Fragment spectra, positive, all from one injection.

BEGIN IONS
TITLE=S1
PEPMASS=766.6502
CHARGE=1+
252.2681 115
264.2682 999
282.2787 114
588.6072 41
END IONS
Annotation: C46H88NO7+; most likely C46H89NO8 as [M+H-H2O]+. No structure assigned. Class: Sphingolipids. Estimated probability 0.99. tR 3656 s.
Assigned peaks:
588.6072 C40H78NO+
282.2787 C18H36NO+
264.2682 C18H34N+
252.2681 C17H34N+

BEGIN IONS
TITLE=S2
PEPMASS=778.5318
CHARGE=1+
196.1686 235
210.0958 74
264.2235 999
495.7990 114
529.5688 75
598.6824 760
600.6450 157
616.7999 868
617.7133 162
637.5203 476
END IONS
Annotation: Lipid: PE 39:6 (C44H76NO8P, [M+H]+). Only the total of carbons and double bonds is known. tR 3231 s.
Assigned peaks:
637.5203 C42H69O4+
529.5688 C38H73+
196.1686 C12H22NO+

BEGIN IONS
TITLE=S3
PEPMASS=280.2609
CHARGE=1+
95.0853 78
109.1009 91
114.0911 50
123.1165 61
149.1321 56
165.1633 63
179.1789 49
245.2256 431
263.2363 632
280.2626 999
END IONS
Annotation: Ion formula C18H34NO+; adduct and structure open. Class: Fatty Acyls. Estimated probability 1.00. tR 3352 s.
Assigned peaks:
280.2626 C18H34NO+ (precursor)
263.2363 C18H31O+ (NH3 lost)
245.2256 C18H29+ (H2O + NH3 lost)
179.1789 C13H23+
165.1633 C12H21+
149.1321 C11H17+
123.1165 C9H15+
114.0911 C6H12NO+
109.1009 C8H13+
95.0853 C7H11+

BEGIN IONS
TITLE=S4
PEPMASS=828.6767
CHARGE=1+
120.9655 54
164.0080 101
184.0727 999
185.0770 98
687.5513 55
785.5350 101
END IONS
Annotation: ether phosphatidylcholine; PC O-40:2; C48H94NO7P; [M+H]+. tR 3601 s.
Assigned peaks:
184.0727 C5H15NO4P+

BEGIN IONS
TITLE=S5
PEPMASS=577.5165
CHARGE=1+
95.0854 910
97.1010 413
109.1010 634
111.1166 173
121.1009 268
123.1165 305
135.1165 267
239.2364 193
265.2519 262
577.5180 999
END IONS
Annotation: Ion formula C37H69O4+; adduct and structure open. Class: Glycerolipids. Estimated probability 1.00. tR 3651 s.
Assigned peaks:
577.5180 C37H69O4+ (precursor)
265.2519 C18H33O+
239.2364 C16H31O+
135.1165 C10H15+
123.1165 C9H15+
121.1009 C9H13+
111.1166 C8H15+
109.1010 C8H13+
97.1010 C7H13+
95.0854 C7H11+

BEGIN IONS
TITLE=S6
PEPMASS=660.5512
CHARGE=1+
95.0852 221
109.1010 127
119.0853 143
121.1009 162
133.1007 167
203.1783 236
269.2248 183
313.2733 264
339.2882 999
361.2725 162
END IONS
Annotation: Best ion formula, uncertain: C41H74NO5+. tR 3517 s.
Assigned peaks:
361.2725 C23H37O3+
339.2882 C21H39O3+
313.2733 C19H37O3+
269.2248 C20H29+
203.1783 C15H23+
133.1007 C10H13+
121.1009 C9H13+
119.0853 C9H11+
109.1010 C8H13+
95.0852 C7H11+

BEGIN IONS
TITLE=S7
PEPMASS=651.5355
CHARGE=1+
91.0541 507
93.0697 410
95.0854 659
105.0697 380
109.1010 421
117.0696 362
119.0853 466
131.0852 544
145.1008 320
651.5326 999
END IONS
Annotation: C43H71O4+; most likely C43H72O5 as [M+H-H2O]+. No structure assigned. Estimated probability 0.95. tR 3387 s.
Assigned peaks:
651.5326 C43H71O4+ (precursor)
145.1008 C11H13+
131.0852 C10H11+
119.0853 C9H11+
117.0696 C9H9+
109.1010 C8H13+
105.0697 C8H9+
95.0854 C7H11+
93.0697 C7H9+
91.0541 C7H7+

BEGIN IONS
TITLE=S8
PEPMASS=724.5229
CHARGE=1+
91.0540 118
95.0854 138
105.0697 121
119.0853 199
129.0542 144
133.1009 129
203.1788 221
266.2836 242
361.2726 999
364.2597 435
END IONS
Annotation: Ion formula C41H75NO7P+; adduct and structure open. Class: Glycerophospholipids. Estimated probability 1.00. tR 3272 s.
Assigned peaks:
364.2597 C18H39NO4P+
361.2726 C23H37O3+
266.2836 C18H36N+
203.1788 C15H23+
133.1009 C10H13+
129.0542 C6H9O3+
119.0853 C9H11+
105.0697 C8H9+
95.0854 C7H11+
91.0540 C7H7+

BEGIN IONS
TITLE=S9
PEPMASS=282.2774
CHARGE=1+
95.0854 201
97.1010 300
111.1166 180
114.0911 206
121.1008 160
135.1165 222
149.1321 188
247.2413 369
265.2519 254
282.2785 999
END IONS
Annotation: Ion formula C18H36NO+; adduct and structure open. Estimated probability 1.00. tR 3497 s.
Assigned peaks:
282.2785 C18H36NO+ (precursor)
265.2519 C18H33O+ (NH3 lost)
247.2413 C18H31+ (H2O + NH3 lost)
149.1321 C11H17+
135.1165 C10H15+
121.1008 C9H13+
114.0911 C6H12NO+
111.1166 C8H15+
97.1010 C7H13+
95.0854 C7H11+

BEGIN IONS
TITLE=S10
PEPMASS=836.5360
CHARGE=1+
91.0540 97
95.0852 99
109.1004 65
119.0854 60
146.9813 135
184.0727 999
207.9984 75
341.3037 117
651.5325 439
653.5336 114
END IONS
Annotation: Lipid PS 40:6 (C46H78NO10P, [M+H]+); chains and positions are not fixed. Estimated probability 0.95. tR 3511 s.
Assigned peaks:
653.5336 C39H73O7+
341.3037 C21H41O3+
184.0727 C5H15NO4P+
119.0854 C9H11+
109.1004 C8H13+
95.0852 C7H11+
91.0540 C7H7+

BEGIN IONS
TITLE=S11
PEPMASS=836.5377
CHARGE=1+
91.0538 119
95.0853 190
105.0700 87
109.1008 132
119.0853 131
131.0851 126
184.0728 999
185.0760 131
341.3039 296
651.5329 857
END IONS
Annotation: Level 3: PS 40:6 | C46H78NO10P | [M+H]+. tR 3664 s.
Assigned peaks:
341.3039 C21H41O3+
131.0851 C10H11+
119.0853 C9H11+
109.1008 C8H13+
105.0700 C8H9+
95.0853 C7H11+
91.0538 C7H7+

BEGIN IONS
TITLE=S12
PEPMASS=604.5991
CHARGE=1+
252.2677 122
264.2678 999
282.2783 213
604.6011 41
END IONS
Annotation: Level 3: Cer 18:1;O2/22:0 | C40H79NO3 | [M+H-H2O]+. Double-bond positions are not determined. tR 3659 s.
Assigned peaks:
604.6011 C40H78NO2+ (precursor)
282.2783 C18H36NO+
264.2678 C18H34N+
252.2677 C17H34N+

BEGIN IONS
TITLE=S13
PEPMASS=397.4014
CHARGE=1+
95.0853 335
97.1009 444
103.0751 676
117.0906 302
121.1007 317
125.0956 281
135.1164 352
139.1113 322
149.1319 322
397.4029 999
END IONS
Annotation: Best ion formula, uncertain: C26H53O2+. Class: Fatty Acyls. Estimated probability 0.85. tR 3656 s.
Assigned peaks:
397.4029 C26H53O2+ (precursor)
149.1319 C11H17+
139.1113 C9H15O+
135.1164 C10H15+
125.0956 C8H13O+
121.1007 C9H13+
117.0906 C6H13O2+
103.0751 C5H11O2+
97.1009 C7H13+
95.0853 C7H11+

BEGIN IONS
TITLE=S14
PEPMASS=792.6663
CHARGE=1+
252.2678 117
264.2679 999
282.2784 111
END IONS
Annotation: C48H90NO7+; most likely C48H91NO8 as [M+H-H2O]+. No structure assigned. Class: Sphingolipids. Estimated probability 0.99. tR 3647 s.
Assigned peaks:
282.2784 C18H36NO+
264.2679 C18H34N+
252.2678 C17H34N+

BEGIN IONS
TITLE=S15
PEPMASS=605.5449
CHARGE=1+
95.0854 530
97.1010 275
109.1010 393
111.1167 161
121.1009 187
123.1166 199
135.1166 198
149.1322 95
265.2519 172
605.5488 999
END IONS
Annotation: C39H73O4+; most likely C39H74O5 as [M+H-H2O]+. No structure assigned. Estimated probability 0.95. tR 3546 s.
Assigned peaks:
605.5488 C39H73O4+ (precursor)
265.2519 C18H33O+
149.1322 C11H17+
135.1166 C10H15+
123.1166 C9H15+
121.1009 C9H13+
111.1167 C8H15+
109.1010 C8H13+
97.1010 C7H13+
95.0854 C7H11+

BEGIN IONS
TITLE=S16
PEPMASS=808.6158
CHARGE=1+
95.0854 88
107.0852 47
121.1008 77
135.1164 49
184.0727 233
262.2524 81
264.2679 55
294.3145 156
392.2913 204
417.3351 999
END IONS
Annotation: Ion formula C47H87NO7P+; adduct and structure open. Class: Glycerophospholipids. Estimated probability 0.98. tR 3688 s.
Assigned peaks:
417.3351 C27H45O3+
392.2913 C20H43NO4P+
294.3145 C20H40N+
264.2679 C18H34N+
262.2524 C18H32N+
184.0727 C5H15NO4P+
135.1164 C10H15+
121.1008 C9H13+
107.0852 C8H11+
95.0854 C7H11+

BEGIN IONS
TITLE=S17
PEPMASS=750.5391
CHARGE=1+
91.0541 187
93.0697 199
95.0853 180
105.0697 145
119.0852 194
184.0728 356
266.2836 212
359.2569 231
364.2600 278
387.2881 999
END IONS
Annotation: Ion formula C43H77NO7P+; adduct and structure open. Class: Glycerophospholipids. Estimated probability 1.00. tR 3359 s.
Assigned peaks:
387.2881 C25H39O3+
364.2600 C18H39NO4P+
359.2569 C23H35O3+
266.2836 C18H36N+
184.0728 C5H15NO4P+
119.0852 C9H11+
105.0697 C8H9+
95.0853 C7H11+
93.0697 C7H9+
91.0541 C7H7+

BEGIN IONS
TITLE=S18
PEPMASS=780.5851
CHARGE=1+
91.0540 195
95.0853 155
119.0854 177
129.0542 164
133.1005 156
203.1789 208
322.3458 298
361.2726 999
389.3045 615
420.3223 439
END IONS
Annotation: Ion formula C45H83NO7P+; adduct and structure open. Class: Glycerophospholipids. Estimated probability 1.00. tR 3638 s.
Assigned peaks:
420.3223 C22H47NO4P+
389.3045 C25H41O3+
361.2726 C23H37O3+
322.3458 C22H44N+
203.1789 C15H23+
133.1005 C10H13+
129.0542 C6H9O3+
119.0854 C9H11+
95.0853 C7H11+
91.0540 C7H7+

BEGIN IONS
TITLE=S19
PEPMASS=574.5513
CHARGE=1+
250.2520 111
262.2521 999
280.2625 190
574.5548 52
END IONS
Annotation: Ion formula C38H72NO2+; adduct and structure open. Class: Fatty Acyls. Estimated probability 1.00. tR 3538 s.
Assigned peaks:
574.5548 C38H72NO2+ (precursor)
280.2625 C18H34NO+
262.2521 C18H32N+
250.2520 C17H32N+

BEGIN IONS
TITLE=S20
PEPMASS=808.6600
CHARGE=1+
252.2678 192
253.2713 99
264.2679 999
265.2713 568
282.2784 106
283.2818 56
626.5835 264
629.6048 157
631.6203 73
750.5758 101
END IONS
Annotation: Level 3: HexCer 18:1;O2/24:2 | C48H89NO8 | [M+H]+. tR 3601 s.
Assigned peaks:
629.6048 C39H81O5+
626.5835 C42H76NO2+
282.2784 C18H36NO+
264.2679 C18H34N+
252.2678 C17H34N+

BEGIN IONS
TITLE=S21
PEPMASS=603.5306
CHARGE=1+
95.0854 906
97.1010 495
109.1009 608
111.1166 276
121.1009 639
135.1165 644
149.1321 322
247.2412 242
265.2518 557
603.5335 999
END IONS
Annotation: C39H71O4+; most likely C39H72O5 as [M+H-H2O]+. No structure assigned. Class: Glycerolipids. Estimated probability 0.96. tR 3347 s.
Assigned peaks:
603.5335 C39H71O4+ (precursor)
265.2518 C18H33O+
247.2412 C18H31+
149.1321 C11H17+
135.1165 C10H15+
121.1009 C9H13+
111.1166 C8H15+
109.1009 C8H13+
97.1010 C7H13+
95.0854 C7H11+

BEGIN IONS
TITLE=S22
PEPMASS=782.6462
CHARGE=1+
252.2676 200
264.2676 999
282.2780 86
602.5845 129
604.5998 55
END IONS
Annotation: HexCer 18:1;O2/22:1, C46H87NO8, [M+H]+; hexosylceramide by its class-specific fragments. Double-bond positions are not determined. tR 3613 s.
Assigned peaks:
604.5998 C40H78NO2+
602.5845 C40H76NO2+
282.2780 C18H36NO+
264.2676 C18H34N+
252.2676 C17H34N+

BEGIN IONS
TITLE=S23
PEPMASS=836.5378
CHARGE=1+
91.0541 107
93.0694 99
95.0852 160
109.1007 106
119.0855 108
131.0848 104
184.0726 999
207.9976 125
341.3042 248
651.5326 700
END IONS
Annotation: Fragments are those of a phosphatidylserine. Mass fits PS 40:6, C46H78NO10P, as [M+H]+. Only the total of carbons and double bonds is known. tR 3576 s.
Assigned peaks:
341.3042 C21H41O3+
131.0848 C10H11+
119.0855 C9H11+
109.1007 C8H13+
95.0852 C7H11+
93.0694 C7H9+
91.0541 C7H7+

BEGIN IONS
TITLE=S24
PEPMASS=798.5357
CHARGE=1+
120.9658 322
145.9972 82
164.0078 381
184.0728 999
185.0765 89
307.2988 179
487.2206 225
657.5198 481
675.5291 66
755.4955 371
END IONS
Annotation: Ion formula C45H78NNaO7P+; adduct and structure open. Class: Glycerophospholipids. Estimated probability 0.92. tR 3433 s.
Assigned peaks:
755.4955 C43H73NaO7P+ (C2H5N lost)
657.5198 C43H70NaO3+
487.2206 C25H37NaO6P+
307.2988 C21H39O+
164.0078 C2H8NNaO4P+
145.9972 C2H6NNaO3P+

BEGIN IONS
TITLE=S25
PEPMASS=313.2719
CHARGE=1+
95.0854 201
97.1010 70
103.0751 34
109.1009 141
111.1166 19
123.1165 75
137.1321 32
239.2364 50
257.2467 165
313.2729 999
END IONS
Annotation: Ion formula C19H37O3+; adduct and structure open. Class: Glycerolipids. May be an in-source fragment. Estimated probability 1.00. tR 3635 s.
Assigned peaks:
313.2729 C19H37O3+ (precursor)
257.2467 C16H33O2+ (C3H4O lost)
239.2364 C16H31O+ (C3H6O2 lost)
137.1321 C10H17+
123.1165 C9H15+
111.1166 C8H15+
109.1009 C8H13+
103.0751 C5H11O2+
97.1010 C7H13+
95.0854 C7H11+

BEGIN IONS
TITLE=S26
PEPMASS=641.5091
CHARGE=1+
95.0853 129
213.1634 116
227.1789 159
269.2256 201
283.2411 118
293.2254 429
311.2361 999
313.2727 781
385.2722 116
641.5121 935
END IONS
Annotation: Best ion formula, uncertain: C41H69O5+. tR 3475 s.
Assigned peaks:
641.5121 C41H69O5+ (precursor)
385.2722 C25H37O3+
313.2727 C19H37O3+
311.2361 C22H31O+
293.2254 C22H29+
283.2411 C21H31+
269.2256 C20H29+
227.1789 C17H23+
213.1634 C16H21+
95.0853 C7H11+

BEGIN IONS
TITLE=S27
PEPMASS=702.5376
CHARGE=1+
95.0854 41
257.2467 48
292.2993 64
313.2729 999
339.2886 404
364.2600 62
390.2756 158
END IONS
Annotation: Ion formula C39H77NO7P+; adduct and structure open. Class: Glycerophospholipids. Estimated probability 0.99. tR 3417 s.
Assigned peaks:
390.2756 C20H41NO4P+
364.2600 C18H39NO4P+
339.2886 C21H39O3+
313.2729 C19H37O3+
292.2993 C20H38N+
257.2467 C16H33O2+
95.0854 C7H11+

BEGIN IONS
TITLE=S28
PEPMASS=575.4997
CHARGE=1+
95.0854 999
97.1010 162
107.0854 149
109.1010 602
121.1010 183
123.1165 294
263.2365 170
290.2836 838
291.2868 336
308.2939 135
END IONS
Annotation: C37H67O4+; most likely C37H68O5 as [M+H-H2O]+. No structure assigned. Estimated probability 0.91. tR 3527 s.
Assigned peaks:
263.2365 C18H31O+
123.1165 C9H15+
121.1010 C9H13+
109.1010 C8H13+
107.0854 C8H11+
97.1010 C7H13+
95.0854 C7H11+

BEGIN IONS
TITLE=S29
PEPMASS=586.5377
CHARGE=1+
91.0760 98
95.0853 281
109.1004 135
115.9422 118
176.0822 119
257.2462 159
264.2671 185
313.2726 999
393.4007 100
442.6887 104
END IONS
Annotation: Best ion formula, uncertain: C35H72NO5+. tR 3632 s.
Assigned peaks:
313.2726 C19H37O3+
264.2671 C18H34N+
257.2462 C16H33O2+
109.1004 C8H13+
95.0853 C7H11+
91.0760 C4H11O2+

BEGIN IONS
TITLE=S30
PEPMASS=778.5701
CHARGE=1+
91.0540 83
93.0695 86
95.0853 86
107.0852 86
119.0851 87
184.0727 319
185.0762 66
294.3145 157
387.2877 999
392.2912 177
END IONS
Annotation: Ion formula C45H81NO7P+; adduct and structure open. Estimated probability 1.00. tR 3477 s.
Assigned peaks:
392.2912 C20H43NO4P+
387.2877 C25H39O3+
294.3145 C20H40N+
184.0727 C5H15NO4P+
119.0851 C9H11+
107.0852 C8H11+
95.0853 C7H11+
93.0695 C7H9+
91.0540 C7H7+

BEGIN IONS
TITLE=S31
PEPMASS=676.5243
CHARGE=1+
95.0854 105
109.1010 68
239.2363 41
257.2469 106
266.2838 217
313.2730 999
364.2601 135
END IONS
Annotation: C37H75NO7P+; most likely C37H74NO7P as [M+H]+. No structure assigned. Class: Glycerophospholipids. Estimated probability 0.98. tR 3402 s.
Assigned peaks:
364.2601 C18H39NO4P+
313.2730 C19H37O3+
266.2838 C18H36N+
257.2469 C16H33O2+
239.2363 C16H31O+
109.1010 C8H13+
95.0854 C7H11+

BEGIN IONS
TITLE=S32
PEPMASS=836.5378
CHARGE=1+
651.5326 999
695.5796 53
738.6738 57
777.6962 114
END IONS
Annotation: Fragments are those of a phosphatidylserine. Mass fits PS 40:6, C46H78NO10P, as [M+H]+. tR 3576 s.

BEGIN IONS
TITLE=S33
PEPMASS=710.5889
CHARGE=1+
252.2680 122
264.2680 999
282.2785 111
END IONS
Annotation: C42H80NO7+; most likely C42H81NO8 as [M+H-H2O]+. No structure assigned. Class: Sphingolipids. Estimated probability 0.99. tR 3318 s.
Assigned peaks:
282.2785 C18H36NO+
264.2680 C18H34N+
252.2680 C17H34N+

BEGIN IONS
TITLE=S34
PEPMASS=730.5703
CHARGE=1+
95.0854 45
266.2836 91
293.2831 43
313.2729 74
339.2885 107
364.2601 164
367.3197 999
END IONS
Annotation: Ion formula C41H81NO7P+; adduct and structure open. Class: Glycerophospholipids. Estimated probability 0.99. tR 3566 s.
Assigned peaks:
367.3197 C23H43O3+
364.2601 C18H39NO4P+
339.2885 C21H39O3+
313.2729 C19H37O3+
293.2831 C20H37O+
266.2836 C18H36N+
95.0854 C7H11+

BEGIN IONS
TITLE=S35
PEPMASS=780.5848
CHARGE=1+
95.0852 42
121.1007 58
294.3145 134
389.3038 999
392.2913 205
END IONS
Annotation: Ion formula C45H83NO7P+; adduct and structure open. Class: Glycerophospholipids. Estimated probability 1.00. tR 3575 s.
Assigned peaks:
392.2913 C20H43NO4P+
389.3038 C25H41O3+
294.3145 C20H40N+
121.1007 C9H13+
95.0852 C7H11+

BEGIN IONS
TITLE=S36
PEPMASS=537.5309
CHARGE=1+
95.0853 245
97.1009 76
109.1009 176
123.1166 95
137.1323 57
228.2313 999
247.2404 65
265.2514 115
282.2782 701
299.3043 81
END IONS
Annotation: C34H69N2O2+; most likely C34H68N2O2 as [M+H]+. No structure assigned. Class: Fatty Acyls. Estimated probability 0.96. tR 3554 s.
Assigned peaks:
299.3043 C18H39N2O+
282.2782 C18H36NO+
265.2514 C18H33O+
247.2404 C18H31+
228.2313 C14H30NO+
137.1323 C10H17+
123.1166 C9H15+
109.1009 C8H13+
97.1009 C7H13+
95.0853 C7H11+

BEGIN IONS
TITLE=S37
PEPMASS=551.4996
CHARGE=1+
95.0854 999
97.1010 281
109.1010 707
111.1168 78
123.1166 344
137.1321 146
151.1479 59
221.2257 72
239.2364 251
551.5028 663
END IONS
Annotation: Ion formula C35H67O4+; adduct and structure open. Class: Glycerolipids. Estimated probability 1.00. tR 3297 s.
Assigned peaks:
551.5028 C35H67O4+ (precursor)
239.2364 C16H31O+
221.2257 C16H29+
151.1479 C11H19+
137.1321 C10H17+
123.1166 C9H15+
111.1168 C8H15+
109.1010 C8H13+
97.1010 C7H13+
95.0854 C7H11+

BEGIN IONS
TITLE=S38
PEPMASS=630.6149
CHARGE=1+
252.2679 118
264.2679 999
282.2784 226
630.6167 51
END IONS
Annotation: ceramide; Cer 18:1;O2/24:1; C42H81NO3; [M+H-H2O]+. Double-bond positions are not determined. tR 3649 s.
Assigned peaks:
630.6167 C42H80NO2+ (precursor)
282.2784 C18H36NO+
264.2679 C18H34N+
252.2679 C17H34N+

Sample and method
Species: Mus musculus
Acquired on: LTQ Orbitrap Velos
Strain: C57BL/6J
Material: brain cortex
Method: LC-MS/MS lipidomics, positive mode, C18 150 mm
Treatment: wild-type West Nile virus
Extract: MPLEx chloroform/methanol, lipid phase
Time: 6 days
Data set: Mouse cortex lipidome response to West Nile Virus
Tags: omics, lipidomics, WNV
MassIVE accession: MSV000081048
